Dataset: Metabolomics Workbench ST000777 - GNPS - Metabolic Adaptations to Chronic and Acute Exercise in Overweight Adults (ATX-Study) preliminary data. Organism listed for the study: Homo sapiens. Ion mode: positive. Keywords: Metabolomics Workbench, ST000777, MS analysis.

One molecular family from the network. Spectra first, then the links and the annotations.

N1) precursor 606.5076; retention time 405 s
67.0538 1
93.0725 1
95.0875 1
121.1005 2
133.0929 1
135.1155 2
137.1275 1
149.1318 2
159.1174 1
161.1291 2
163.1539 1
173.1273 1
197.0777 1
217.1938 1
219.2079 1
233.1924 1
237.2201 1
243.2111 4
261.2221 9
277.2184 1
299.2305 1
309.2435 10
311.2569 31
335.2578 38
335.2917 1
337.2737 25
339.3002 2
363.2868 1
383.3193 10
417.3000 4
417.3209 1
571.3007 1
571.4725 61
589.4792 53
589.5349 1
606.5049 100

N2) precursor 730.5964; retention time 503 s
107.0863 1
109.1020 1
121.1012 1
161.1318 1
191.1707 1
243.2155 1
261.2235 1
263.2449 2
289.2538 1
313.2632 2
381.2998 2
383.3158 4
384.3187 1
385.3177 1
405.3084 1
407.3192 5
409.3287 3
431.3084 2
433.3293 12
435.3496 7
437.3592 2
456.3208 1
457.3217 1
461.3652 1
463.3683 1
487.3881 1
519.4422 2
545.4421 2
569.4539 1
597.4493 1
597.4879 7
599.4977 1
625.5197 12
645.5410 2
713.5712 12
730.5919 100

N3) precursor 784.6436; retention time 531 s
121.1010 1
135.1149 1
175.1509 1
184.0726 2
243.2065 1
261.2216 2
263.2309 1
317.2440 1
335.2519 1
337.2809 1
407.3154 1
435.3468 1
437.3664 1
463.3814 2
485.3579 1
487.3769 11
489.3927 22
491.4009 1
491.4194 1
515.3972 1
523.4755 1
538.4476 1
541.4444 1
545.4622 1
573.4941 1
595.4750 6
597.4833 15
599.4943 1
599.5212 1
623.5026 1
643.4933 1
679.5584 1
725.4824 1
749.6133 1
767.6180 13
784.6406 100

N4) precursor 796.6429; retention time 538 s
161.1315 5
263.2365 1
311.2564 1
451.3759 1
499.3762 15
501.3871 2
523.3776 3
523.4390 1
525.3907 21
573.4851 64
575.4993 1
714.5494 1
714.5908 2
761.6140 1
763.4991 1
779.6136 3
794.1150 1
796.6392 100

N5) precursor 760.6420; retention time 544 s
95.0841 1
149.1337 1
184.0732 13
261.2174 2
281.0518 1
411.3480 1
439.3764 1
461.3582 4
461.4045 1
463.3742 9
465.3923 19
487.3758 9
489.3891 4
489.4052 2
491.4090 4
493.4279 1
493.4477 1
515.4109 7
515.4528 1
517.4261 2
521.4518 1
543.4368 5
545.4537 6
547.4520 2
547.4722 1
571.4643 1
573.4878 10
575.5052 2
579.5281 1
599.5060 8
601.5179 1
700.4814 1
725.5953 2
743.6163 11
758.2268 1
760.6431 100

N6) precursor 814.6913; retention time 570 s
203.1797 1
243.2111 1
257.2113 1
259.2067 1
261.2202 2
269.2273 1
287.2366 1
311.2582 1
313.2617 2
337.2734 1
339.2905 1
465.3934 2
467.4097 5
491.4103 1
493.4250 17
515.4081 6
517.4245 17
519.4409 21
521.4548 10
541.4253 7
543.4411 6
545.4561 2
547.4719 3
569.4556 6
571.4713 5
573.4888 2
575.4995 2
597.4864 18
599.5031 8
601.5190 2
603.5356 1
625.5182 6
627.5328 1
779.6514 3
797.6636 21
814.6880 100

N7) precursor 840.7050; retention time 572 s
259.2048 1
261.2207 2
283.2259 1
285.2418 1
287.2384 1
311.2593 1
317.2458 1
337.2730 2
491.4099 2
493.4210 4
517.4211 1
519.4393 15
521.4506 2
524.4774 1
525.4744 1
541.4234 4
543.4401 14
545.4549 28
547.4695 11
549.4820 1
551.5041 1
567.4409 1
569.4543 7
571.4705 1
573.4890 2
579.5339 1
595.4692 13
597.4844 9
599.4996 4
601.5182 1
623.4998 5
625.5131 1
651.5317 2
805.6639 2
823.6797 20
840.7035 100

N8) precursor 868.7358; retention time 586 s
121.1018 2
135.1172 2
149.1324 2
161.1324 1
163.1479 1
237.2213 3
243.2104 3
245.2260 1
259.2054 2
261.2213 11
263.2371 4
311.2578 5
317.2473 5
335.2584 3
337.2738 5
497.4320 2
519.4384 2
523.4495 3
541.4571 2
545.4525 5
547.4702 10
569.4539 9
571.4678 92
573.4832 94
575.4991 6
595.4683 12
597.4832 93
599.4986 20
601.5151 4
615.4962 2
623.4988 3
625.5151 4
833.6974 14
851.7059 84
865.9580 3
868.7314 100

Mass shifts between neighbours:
N8 - N3: 84.0922 (+C6H12)
N8 - N7: 28.0308 (+C2H4)
N8 - N6: 54.0444 (+C4H6)
N8 - N1: 262.2282 (+C18H30O)
N8 - N4: 72.0929 (+C5H12)
N8 - N2: 138.1394 (+C10H18)
N7 - N5: 80.0630 (+C6H8)

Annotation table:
N8: Fragment formulas: 833.6974 C55H93O5+, 547.4702 C35H63O4+, 261.2213 C18H29O+. Lipid: TG 52:6 (C55H94O6, [M+NH4]+). Only the total of carbons and double bonds is known.
N3: Main product ions: 767.6180 C49H83O6+, 489.3927 C31H53O4+. [M+NH4]+ of TG 46:6, C49H82O6 (rule-based lipid annotation).
N7: Fragment formulas: 823.6797 C53H91O6+, 545.4549 C35H61O4+, 543.4401 C35H59O4+, 519.4393 C33H59O4+. Lipid: TG 50:6 (C53H90O6, [M+NH4]+).
N6: Fragment formulas: 797.6636 C51H89O6+, 597.4864 C39H65O4+, 519.4409 C33H59O4+, 493.4250 C31H57O4+. triacylglycerol; TG 48:5; C51H88O6; [M+NH4]+.
N1: Lipid: DG 34:4 (C37H64O5, [M+NH4]+).
N4: Ion formula probably C50H86NO6+.
N2: [M+NH4]+ of TG 42:5, C45H76O6 (rule-based lipid annotation).
N5: Fragment formulas: 743.6163 C47H83O6+, 573.4878 C37H65O4+, 465.3923 C29H53O4+. Level 3: TG 44:4 | C47H82O6 | [M+NH4]+.
